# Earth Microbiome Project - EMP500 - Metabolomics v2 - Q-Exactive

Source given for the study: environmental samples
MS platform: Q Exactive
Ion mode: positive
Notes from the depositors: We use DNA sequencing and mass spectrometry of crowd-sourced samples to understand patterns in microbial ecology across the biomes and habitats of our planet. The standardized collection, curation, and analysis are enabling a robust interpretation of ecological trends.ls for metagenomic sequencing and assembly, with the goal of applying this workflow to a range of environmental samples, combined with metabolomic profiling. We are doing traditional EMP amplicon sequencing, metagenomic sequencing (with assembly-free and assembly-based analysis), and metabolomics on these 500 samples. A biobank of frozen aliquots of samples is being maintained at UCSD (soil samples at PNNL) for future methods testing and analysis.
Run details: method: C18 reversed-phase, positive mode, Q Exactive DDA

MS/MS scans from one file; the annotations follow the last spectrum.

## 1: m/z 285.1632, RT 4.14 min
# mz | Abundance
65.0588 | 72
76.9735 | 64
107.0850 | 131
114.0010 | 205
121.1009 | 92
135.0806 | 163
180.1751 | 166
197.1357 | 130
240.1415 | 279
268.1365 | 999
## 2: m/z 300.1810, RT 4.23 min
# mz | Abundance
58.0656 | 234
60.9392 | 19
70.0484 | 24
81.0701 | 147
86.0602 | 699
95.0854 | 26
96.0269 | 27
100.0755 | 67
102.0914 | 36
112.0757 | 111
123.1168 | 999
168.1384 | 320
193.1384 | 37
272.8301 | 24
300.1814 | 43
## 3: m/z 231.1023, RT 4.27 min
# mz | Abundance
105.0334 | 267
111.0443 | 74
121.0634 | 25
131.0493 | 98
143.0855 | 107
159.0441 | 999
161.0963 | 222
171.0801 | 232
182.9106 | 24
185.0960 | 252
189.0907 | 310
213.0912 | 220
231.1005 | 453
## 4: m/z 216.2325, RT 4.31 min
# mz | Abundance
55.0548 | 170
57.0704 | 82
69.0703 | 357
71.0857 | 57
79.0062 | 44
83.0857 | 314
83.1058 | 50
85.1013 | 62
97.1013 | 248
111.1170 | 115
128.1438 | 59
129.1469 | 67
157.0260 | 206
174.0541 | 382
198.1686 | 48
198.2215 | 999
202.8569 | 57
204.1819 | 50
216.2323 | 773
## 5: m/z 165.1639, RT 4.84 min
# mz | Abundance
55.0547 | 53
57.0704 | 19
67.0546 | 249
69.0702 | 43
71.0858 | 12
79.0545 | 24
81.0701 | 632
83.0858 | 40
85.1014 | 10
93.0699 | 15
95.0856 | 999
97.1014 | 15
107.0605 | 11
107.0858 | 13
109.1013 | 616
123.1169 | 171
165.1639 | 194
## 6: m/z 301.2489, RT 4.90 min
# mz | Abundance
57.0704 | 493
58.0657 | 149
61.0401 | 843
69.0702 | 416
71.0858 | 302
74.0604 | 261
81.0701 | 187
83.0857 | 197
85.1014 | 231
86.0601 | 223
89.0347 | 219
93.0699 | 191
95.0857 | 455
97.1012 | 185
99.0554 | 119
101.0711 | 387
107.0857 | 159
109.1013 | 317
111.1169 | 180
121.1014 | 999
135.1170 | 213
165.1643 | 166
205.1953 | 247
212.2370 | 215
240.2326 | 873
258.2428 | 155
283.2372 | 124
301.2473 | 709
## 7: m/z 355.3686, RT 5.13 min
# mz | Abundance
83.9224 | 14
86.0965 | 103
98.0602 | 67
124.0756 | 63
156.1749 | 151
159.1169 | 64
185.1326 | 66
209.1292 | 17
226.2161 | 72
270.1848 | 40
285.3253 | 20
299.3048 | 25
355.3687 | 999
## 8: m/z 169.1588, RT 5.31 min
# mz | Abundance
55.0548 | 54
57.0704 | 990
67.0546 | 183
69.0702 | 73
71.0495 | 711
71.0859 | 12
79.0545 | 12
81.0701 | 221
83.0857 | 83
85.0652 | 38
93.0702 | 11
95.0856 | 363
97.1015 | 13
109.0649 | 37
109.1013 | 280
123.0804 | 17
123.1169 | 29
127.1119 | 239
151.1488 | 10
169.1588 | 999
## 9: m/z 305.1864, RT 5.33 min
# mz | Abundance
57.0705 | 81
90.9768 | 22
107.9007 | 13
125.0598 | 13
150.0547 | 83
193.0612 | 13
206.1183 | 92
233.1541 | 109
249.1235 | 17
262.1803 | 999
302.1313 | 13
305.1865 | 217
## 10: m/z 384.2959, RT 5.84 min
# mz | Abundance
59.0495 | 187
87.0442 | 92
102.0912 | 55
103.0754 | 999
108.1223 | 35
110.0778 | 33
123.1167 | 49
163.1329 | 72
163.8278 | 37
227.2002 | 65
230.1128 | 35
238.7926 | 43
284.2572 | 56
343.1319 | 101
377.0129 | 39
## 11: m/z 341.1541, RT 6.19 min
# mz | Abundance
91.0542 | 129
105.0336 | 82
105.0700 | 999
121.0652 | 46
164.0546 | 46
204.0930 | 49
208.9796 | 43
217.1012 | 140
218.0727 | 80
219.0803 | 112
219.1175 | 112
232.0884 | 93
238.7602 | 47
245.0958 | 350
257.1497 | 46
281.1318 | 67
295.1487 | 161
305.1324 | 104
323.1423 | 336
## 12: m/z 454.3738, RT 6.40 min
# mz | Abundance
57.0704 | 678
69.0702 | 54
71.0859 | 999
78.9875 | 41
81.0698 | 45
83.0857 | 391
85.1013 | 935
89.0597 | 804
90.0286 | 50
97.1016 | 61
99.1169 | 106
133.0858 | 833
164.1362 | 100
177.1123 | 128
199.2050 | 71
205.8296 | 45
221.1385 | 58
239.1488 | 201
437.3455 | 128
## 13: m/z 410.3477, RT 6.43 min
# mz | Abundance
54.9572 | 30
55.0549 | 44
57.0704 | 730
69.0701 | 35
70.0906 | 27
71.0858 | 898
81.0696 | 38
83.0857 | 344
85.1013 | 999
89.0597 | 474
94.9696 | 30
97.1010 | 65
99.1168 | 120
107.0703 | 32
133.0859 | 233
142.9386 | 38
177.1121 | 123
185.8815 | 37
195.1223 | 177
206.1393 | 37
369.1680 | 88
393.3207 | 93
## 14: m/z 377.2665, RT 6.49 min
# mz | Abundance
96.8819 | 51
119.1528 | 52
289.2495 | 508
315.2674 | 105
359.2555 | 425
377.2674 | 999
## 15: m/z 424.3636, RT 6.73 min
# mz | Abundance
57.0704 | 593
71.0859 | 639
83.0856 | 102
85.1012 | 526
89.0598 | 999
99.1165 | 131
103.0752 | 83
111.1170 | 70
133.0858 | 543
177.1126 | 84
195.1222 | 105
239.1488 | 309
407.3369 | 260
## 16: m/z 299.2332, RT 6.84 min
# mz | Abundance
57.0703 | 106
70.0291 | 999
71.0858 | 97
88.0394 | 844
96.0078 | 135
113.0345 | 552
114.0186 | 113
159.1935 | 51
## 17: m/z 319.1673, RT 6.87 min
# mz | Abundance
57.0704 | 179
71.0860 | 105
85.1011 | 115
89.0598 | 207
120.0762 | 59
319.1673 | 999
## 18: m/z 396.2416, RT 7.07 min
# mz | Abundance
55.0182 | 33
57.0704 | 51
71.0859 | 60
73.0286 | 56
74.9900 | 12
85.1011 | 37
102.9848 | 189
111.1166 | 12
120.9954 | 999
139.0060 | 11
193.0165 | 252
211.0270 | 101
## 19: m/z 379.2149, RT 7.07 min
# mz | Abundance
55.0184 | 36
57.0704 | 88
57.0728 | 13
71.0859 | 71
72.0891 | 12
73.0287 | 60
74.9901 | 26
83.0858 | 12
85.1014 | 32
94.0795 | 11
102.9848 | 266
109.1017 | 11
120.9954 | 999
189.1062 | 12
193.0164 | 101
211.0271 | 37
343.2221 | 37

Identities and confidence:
1 (285.1632): Ion formula probably C14H25N2O2S+.
2 (300.1810): Ion formula C15H26NO5+; adduct and structure open.
3 (231.1023): Ion formula C14H15O3+; adduct and structure open.
4 (216.2325): C13H30NO+; most likely C13H29NO as [M+H]+. No structure assigned.
5 (165.1639): Ion formula C12H21+; adduct and structure open.
6 (301.2489): Ion formula probably C16H33N2O3+.
7 (355.3686): Ion formula probably C22H47N2O+.
8 (169.1588): Ion formula C11H21O+; adduct and structure open.
9 (305.1864): Ion C17H25N2O3+; neutral C17H24N2O3, RDBE 7; structure open.
10 (384.2959): C18H42NO7+; most likely C18H38O7 as [M+NH4]+. No structure assigned. Likely class: Organooxygen compounds.
Possible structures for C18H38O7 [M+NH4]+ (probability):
- CCCCOCCOCCOCOCOCCOCCOCCCC (in silico) 21%
- other 79%
11 (341.1541): Ion formula C24H21O2+; adduct and structure open.
12 (454.3738): C23H52NO7+; most likely C23H48O7 as [M+NH4]+. No structure assigned. Likely class: Organooxygen compounds.
Possible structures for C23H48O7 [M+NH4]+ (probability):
- CCCCCCCCCCOCC(C)OCCOCCOCCOCCOCCO (in silico) 17%
- other 83%
13 (410.3477): C21H48NO6+; most likely C21H44O6 as [M+NH4]+. No structure assigned. Likely class: Organooxygen compounds.
Possible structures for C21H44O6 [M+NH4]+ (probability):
- CCCCCCCCCCOCC(C)OCCOCCOCCOCCO (in silico) 9%
- CCCCCCCCCCOCCCOCCOCCOCCOCCO (in silico) 5%
- other 86%
14 (377.2665): C21H38NaO4+; most likely C21H38O4 as [M+Na]+. No structure assigned.
Possible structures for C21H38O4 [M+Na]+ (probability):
- Rioprostil, CCCCC(C)(O)CC=CC1C(O)CC(=O)C1CCCCCCCO 12%
- CCCCC(CC)CC(C)=CC1(CC)CC(CC)C(CC(=O)O)OO1 6%
- other 82%
15 (424.3636): C22H50NO6+; most likely C22H46O6 as [M+NH4]+. No structure assigned. Likely class: Organooxygen compounds.
16 (299.2332): Ion C16H31N2O3+; neutral C16H30N2O3, RDBE 3; structure open.
17 (319.1673): Ion formula C20H24NaO2+; adduct and structure open. This ion alone may not settle the call.
18 (396.2416): C18H38NO6S+; most likely C18H34O6S as [M+NH4]+. No structure assigned. Likely class: Carboxylic acids and derivatives.
Possible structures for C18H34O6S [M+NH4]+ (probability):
- CCCCCCCCCCCCOC(=O)CCS(=O)(=O)CCC(=O)O (in silico) 17%
- other 83%
19 (379.2149): C18H35O6S+; most likely C18H34O6S as [M+H]+. No structure assigned. Likely class: Carboxylic acids and derivatives.
Possible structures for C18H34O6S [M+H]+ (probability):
- CCCCCCCCCCCCOC(=O)CCS(=O)(=O)CCC(=O)O (in silico) 22%
- other 78%
